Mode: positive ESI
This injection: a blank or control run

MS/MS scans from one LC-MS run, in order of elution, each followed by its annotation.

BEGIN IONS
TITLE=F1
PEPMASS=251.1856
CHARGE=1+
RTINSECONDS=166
57.034 9 C3H5O+
58.066 6
59.050 100 C3H7O+
60.053 4
67.079 4
80.948 5
88.029 4
107.086 5 C8H11+
111.081 6 C7H11O+
117.091 11 C6H13O2+
123.080 5 C8H11O+
126.128 11
163.110 7
195.101 6
END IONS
C12H27O5+; most likely C12H26O5 as [M+H]+. No structure assigned. Class: Organooxygen compounds. Confidence 0.94.
Chance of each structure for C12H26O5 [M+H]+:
Tetrapropylene glycol, CC(O)COC(C)COC(C)COC(C)CO: 0.48
CC(O)COCC(C)OC(C)COCC(C)O: 0.05
1-[2-[2-(2-hydroxypropoxy)propoxy]propoxy]propan-2-ol, CC(O)COCC(C)OCC(C)OCC(C)O: 0.04
CC(O)COC(C)COCC(C)OCC(C)O: 0.04
not listed: 0.39

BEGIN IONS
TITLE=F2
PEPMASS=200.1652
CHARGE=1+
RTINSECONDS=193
55.055 13 C4H7+
67.055 31 C5H7+
69.070 20 C5H9+
71.049 32 C4H7O+
74.097 14
81.070 100 C6H9+
82.073 14
83.086 18 C6H11+
85.065 60 C5H9O+
86.097 18
95.086 98 C7H11+
97.065 23 C6H9O+
107.086 17 C8H11+ (loss of C3H11NO2)
115.980 19
121.101 17 C9H13+ (loss of C2H9NO2)
123.081 23 C8H11O+ (loss of C3H11NO)
123.117 18 C9H15+ (loss of C2H7NO2)
126.128 14
128.144 51
128.951 62
131.975 43
135.946 20
146.962 19
147.117 55 C11H15+ (loss of 2 H2O + NH3)
158.962 16
159.969 13
165.127 38 C11H17O+ (loss of H2O + NH3)
183.139 18 C11H19O2+ (loss of NH3)
END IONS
Ion formula C11H22NO2+; adduct and structure open. Confidence 0.96.

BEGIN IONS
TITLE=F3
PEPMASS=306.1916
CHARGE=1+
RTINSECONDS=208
59.050 8 C3H7O+
67.054 6 C5H7+
72.081 7
77.016 4
79.054 6 C6H7+
86.097 59
90.977 10
95.049 6 C6H7O+
95.086 6 C7H11+
97.065 21 C6H9O+
99.044 6 C5H7O2+
101.060 13 C5H9O2+
113.060 58 C6H9O2+
114.063 7
118.972 4
126.128 100
143.155 6
233.894 4
END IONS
Ion formula C14H28NO6+; adduct and structure open. Confidence 0.99.

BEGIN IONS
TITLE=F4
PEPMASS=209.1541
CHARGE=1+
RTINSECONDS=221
57.070 7 C4H9+
80.948 27
81.070 7 C6H9+
82.945 7
83.086 9 C6H11+
84.960 8
90.977 5
95.086 12 C7H11+
99.044 7 C5H7O2+
107.086 12 C8H11+
109.065 6 C7H9O+
109.101 8 C8H13+
119.086 8 C9H11+ (loss of C4H10O2)
121.102 7 C9H13+ (loss of C4H8O2)
123.081 4 C8H11O+ (loss of C5H10O)
125.096 6 C8H13O+ (loss of C5H8O)
133.102 8 C10H13+ (loss of C3H8O2)
135.117 4 C10H15+ (loss of C3H6O2)
137.097 4 C9H13O+ (loss of C4H8O)
146.030 8
147.118 6 C11H15+ (loss of C2H6O2)
149.133 21 C11H17+ (loss of C2H4O2)
151.039 11
151.112 30 C10H15O+ (loss of C3H6O)
153.091 9 C9H13O2+ (loss of C4H8)
168.077 20
192.102 8
209.154 100 precursor
END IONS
Ion formula C13H21O2+; adduct and structure open. Confidence 0.97.

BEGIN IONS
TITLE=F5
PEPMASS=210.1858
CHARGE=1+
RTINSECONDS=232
55.055 7 C4H7+
56.050 6 C3H6N+
67.055 7 C5H7+
69.070 12 C5H9+
80.948 21
81.070 14 C6H9+
83.086 10 C6H11+
84.081 7 C5H10N+
93.070 14 C7H9+
95.086 19 C7H11+
97.065 6 C6H9O+
97.101 10 C7H13+
107.086 8 C8H11+
109.101 11 C8H13+
111.081 6 C7H11O+ (loss of C6H13N)
114.128 7 C7H16N+ (loss of C6H8O)
123.081 21 C8H11O+ (loss of C5H13N)
126.128 7 C8H16N+ (loss of C5H8O)
135.117 8 C10H15+ (loss of C3H9NO)
146.030 9
147.117 6 C11H15+ (loss of C2H9NO)
151.039 7
151.112 8 C10H15O+ (loss of C3H9N)
163.148 8 C12H19+ (loss of CH5NO)
168.077 18
192.102 6
193.159 20 C13H21O+ (loss of NH3)
210.186 100 precursor
END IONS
Ion formula C13H24NO+; adduct and structure open. Confidence 0.98.

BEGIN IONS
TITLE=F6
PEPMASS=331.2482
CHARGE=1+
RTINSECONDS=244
67.055 9 C5H7+
69.070 14 C5H9+
71.086 15 C5H11+
79.054 14 C6H7+
81.070 18 C6H9+
85.101 24 C6H13+
93.070 18 C7H9+
95.086 41 C7H11+
97.065 40 C6H9O+
99.081 18 C6H11O+
101.060 12 C5H9O2+
109.065 8 C7H9O+
109.101 13 C8H13+
113.096 21 C7H13O+
119.086 11 C9H11+
121.101 31 C9H13+
123.081 17 C8H11O+
128.954 7
139.112 30 C9H15O+
147.117 20 C11H15+
151.112 10 C10H15O+
155.107 9
165.128 13 C11H17O+
259.206 7 C18H27O+ (loss of H8O4)
277.217 52 C18H29O2+ (loss of 3 H2O)
278.220 14
295.227 100 C18H31O3+ (loss of 2 H2O)
296.231 17
END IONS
Level 3: related to FA 18:1;O2, with +O (+15.9949 Da). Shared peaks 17, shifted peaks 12. Formula C18H34O5, [M+H]+. Treat the relationship as a lead only.

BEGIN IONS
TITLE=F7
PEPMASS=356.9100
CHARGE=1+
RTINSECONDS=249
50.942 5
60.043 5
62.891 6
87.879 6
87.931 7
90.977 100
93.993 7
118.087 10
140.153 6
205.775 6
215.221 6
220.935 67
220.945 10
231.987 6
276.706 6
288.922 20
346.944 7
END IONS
No annotation.

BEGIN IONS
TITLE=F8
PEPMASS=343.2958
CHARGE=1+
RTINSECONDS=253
80.948 11
81.070 4 C6H9+
95.016 6
95.049 5 C6H7O+
95.086 7 C7H11+
97.065 4 C6H9O+
109.065 11 C7H9O+
109.102 4 C8H13+
123.081 9 C8H11O+
151.076 4 C9H11O2+
240.233 100 C15H30NO+
241.236 20
291.196 11
309.170 5
END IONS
Ion formula C19H39N2O3+; adduct and structure open. Class: Carboxylic acids and derivatives. Confidence 1.00.

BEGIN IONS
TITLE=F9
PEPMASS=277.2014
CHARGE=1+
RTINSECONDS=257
57.070 11 C4H9+
80.948 29
90.977 8
157.050 5
171.138 100 C10H19O2+
172.141 12
219.057 6
END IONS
Ion formula C14H29O5+; adduct and structure open. This ion alone may not settle the call. Confidence 0.96.

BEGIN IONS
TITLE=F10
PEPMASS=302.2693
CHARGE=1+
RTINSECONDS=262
53.001 2
57.070 3 C4H9+
58.032 3
70.066 4 C4H8N+
73.029 16 C3H5O2+
73.030 2
85.102 3 C6H13+
88.076 10 C4H10NO+
90.977 7
95.086 3 C7H11+
97.101 3 C7H13+
109.101 5 C8H13+
121.101 3 C9H13+
206.016 3
230.248 13 C14H32NO+ (loss of C3H4O2)
241.227 4
256.263 23 C16H34NO+ (loss of CH2O2)
267.195 4
270.888 3
302.269 100 precursor
END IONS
Ion formula C17H36NO3+; adduct and structure open. Confidence 1.00.

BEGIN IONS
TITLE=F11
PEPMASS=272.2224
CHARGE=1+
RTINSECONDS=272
69.070 9 C5H9+
83.086 6 C6H11+
85.065 8 C5H9O+
90.977 25
95.086 15 C7H11+
99.081 6 C6H11O+
107.086 22 C8H11+
109.101 37 C8H13+
113.060 23 C6H9O2+
113.096 7 C7H13O+
121.101 16 C9H13+
135.117 12 C10H15+
137.096 10 C9H13O+
151.112 9
161.133 10 C12H17+
163.148 13 C12H19+
175.149 9 C13H19+ (loss of C2H11NO3)
177.128 8 C12H17O+ (loss of C3H13NO2)
177.164 13 C13H21+ (loss of C2H9NO3)
179.143 12 C12H19O+ (loss of C3H11NO2)
191.180 63 C14H23+ (loss of CH7NO3)
192.183 12
201.164 10 C15H21+ (loss of H9NO3)
219.174 28 C15H23O+ (loss of 2 H2O + NH3)
237.185 100 C15H25O2+ (loss of H2O + NH3)
238.188 21
255.196 39 C15H27O3+ (loss of NH3)
256.199 11
END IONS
Ion formula C15H30NO3+; adduct and structure open. Confidence 1.00.

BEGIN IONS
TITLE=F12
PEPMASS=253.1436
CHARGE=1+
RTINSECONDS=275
60.045 7
69.070 21 C5H9+
73.065 75 C4H9O+
77.976 6
80.948 9
81.070 12 C6H9+
83.086 15 C6H11+
87.006 5
91.890 6
92.046 7
95.086 11 C7H11+
97.101 10 C7H13+
98.984 60
105.034 100 C7H5O+
106.037 9
107.086 7 C8H11+
109.102 9 C8H13+
121.101 9 C9H13+
135.117 7 C10H15+
137.097 6 C9H13O+
157.185 5
163.075 96 C10H11O2+ (loss of C4H10O2)
164.079 11
191.180 6
212.238 17
253.141 9 precursor
END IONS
C14H21O4+; most likely C14H20O4 as [M+H]+. No structure assigned. Class: Benzene and substituted derivatives. Confidence 0.97.
Chance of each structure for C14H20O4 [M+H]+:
1-(1-methoxypropan-2-yloxy)propan-2-yl benzoate, COCC(C)OCC(C)OC(=O)c1ccccc1: 0.10
not listed: 0.90

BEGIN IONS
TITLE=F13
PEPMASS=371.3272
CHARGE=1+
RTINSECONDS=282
70.954 5
90.977 34
95.085 8 C7H11+
182.125 5
241.902 5
268.264 100 C17H34NO+
269.267 19
279.073 6
334.785 5
END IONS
Ion formula C21H43N2O3+; adduct and structure open. Confidence 0.99.

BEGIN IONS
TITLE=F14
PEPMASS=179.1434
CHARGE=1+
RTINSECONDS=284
64.978 5
95.086 23 C7H11+ (loss of C5H8O)
109.065 5 C7H9O+ (loss of C5H10)
109.101 13 C8H13+ (loss of C4H6O)
111.969 24
119.049 8
119.086 8 C9H11+ (loss of C3H8O)
121.101 5 C9H13+ (loss of C3H6O)
123.081 98 C8H11O+ (loss of C4H8)
124.084 7
129.979 10
137.096 12 C9H13O+ (loss of C3H6)
139.964 9
157.974 6
179.143 100 precursor
END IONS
Ion formula C12H19O+; adduct and structure open. Confidence 1.00.

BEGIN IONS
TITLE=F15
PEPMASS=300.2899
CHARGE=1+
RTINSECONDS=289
71.050 5 C4H7O+
86.060 7
88.076 7
95.086 7 C7H11+
100.076 16
106.086 5
109.101 5 C8H13+
151.148 5 C11H19+
265.217 9
282.279 100 C18H36NO+ (loss of H2O)
283.283 22
284.295 7
300.290 32 precursor
END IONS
Ion formula C18H38NO2+; adduct and structure open. Confidence 1.00.

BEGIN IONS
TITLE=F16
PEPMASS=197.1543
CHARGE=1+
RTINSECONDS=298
57.070 66 C4H9+
58.994 6
59.073 9
62.982 14
67.055 8 C5H7+
74.097 24
81.070 12 C6H9+
95.086 17 C7H11+
109.101 8 C8H13+ (loss of C4H8O2)
121.102 9 C9H13+ (loss of C3H8O2)
123.081 15 C8H11O+ (loss of C4H10O)
125.003 11
127.076 11 C7H11O2+ (loss of C5H10)
141.091 100 C8H13O2+ (loss of C4H8)
141.139 12
142.095 13
149.885 7
153.139 52
155.124 8
158.003 9
168.163 19
170.178 13
179.144 8 C12H19O+ (loss of H2O)
197.154 98 precursor
END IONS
Ion formula C12H21O2+; adduct and structure open. Confidence 1.00.

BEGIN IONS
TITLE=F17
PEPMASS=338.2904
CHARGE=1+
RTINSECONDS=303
57.070 14 C4H9+
71.086 29 C5H11+
73.065 6 C4H9O+
85.101 16 C6H13+
89.060 100
107.070 7 C4H11O3+
133.086 31
151.097 5 C6H15O4+
177.112 7
195.123 25 C8H19O5+
321.264 33 C17H37O5+ (loss of NH3)
322.268 13
END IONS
C17H40NO5+; most likely C17H36O5 as [M+NH4]+. No structure assigned. Class: Organooxygen compounds. Confidence 0.99.
Chance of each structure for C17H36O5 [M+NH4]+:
2-[2-[2-(2-nonoxyethoxy)ethoxy]ethoxy]ethanol, CCCCCCCCCOCCOCCOCCOCCO: 0.29
2-[2-[2-[2-(7-methyloctoxy)ethoxy]ethoxy]ethoxy]ethanol, CC(C)CCCCCCOCCOCCOCCOCCO: 0.18
2-[2-[2-[2-(6-methyloctoxy)ethoxy]ethoxy]ethoxy]ethanol, CCC(C)CCCCCOCCOCCOCCOCCO: 0.09
not listed: 0.44

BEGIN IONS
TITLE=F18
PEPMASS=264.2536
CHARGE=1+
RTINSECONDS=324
57.070 41 C4H9+
71.086 35 C5H11+
85.101 33 C6H13+
89.060 100
90.063 5
107.070 95 C4H11O3+
108.074 5
128.954 8
169.134 6
247.227 22 C14H31O3+ (loss of NH3)
248.231 5
END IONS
C14H34NO3+; most likely C14H30O3 as [M+NH4]+. No structure assigned. Confidence 0.95.
Chance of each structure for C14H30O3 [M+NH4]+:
2-(2-decoxyethoxy)ethanol, CCCCCCCCCCOCCOCCO: 0.24
2-[2-(8-methylnonoxy)ethoxy]ethanol, CC(C)CCCCCCCOCCOCCO: 0.08
2-[2-(7-methylnonoxy)ethoxy]ethanol, CCC(C)CCCCCCOCCOCCO: 0.04
not listed: 0.64

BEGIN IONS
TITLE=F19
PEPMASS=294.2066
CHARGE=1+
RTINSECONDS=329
57.070 21 C4H9+
90.977 10
161.096 35 C11H13O+
162.099 4
165.055 17 C9H9O3+
175.112 8 C12H15O+
179.107 7 C11H15O2+
203.107 40
204.110 6
221.117 100 C13H17O3+ (loss of C4H11N)
222.121 15
END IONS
Ion formula C17H28NO3+; adduct and structure open. Class: Benzene and substituted derivatives. Confidence 1.00.

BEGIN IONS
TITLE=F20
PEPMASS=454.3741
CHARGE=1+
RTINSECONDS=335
89.060 100 C4H9O2+
90.977 5
133.086 64 C6H13O3+
134.090 7
177.112 18 C8H17O4+
283.176 52 C12H27O7+
324.380 5
394.996 4
395.809 5
END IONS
C23H52NO7+; most likely C23H48O7 as [M+NH4]+. No structure assigned. Class: Organooxygen compounds. Confidence 0.96.
Chance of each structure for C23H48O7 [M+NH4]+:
CCCCCCCCCCCOCCOCCOCCOCCOCCOCCO: 0.13
CCCCCCCCCC(C)OCCOCCOCCOCCOCCOCCO (in silico): 0.11
CCCCCCC(CCCC)OCCOCCOCCOCCOCCOCCO: 0.03
CCCCCCCCC(CC)OCCOCCOCCOCCOCCOCCO (in silico): 0.03
not listed: 0.70

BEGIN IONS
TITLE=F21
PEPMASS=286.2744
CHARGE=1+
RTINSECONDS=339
67.055 10 C5H7+
69.070 61 C5H9+
81.070 20 C6H9+
82.945 7
83.086 28 C6H11+
85.065 12 C5H9O+
95.086 33 C7H11+
97.101 19 C7H13+
107.086 19 C8H11+
109.101 100 C8H13+
110.105 14
111.117 25 C8H15+
121.101 18 C9H13+
123.117 85 C9H15+
124.120 7
127.112 33 C8H15O+
135.117 17 C10H15+
137.133 37 C10H17+
149.133 28 C11H17+
151.148 12 C11H19+
163.148 27
177.164 13
191.180 32 C14H23+ (loss of C3H13NO2)
192.184 7
233.227 29 C17H29+ (loss of 2 H2O + NH3)
234.230 10
269.248 83 C17H33O2+ (loss of NH3)
270.251 16
END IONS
C17H36NO2+; most likely C17H32O2 as [M+NH4]+. No structure assigned. Confidence 0.96.

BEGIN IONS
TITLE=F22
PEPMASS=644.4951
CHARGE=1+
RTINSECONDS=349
87.044 7 C4H7O2+
89.060 100 C4H9O2+
90.063 5
133.086 56 C6H13O3+
134.090 4
177.113 11 C8H17O4+
459.281 4 C20H43O11+
END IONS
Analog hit: Polidocanol | CCCCCCCCCCCCOCCOCCOCCOCCOCCOCCOCCOCCOCCO | [M+NH4]+ | delta +44.0262 | +C2H4O. (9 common, 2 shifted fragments) Ion C32H70NO11+, neutral C32H66O11. Treat the relationship as a lead only.
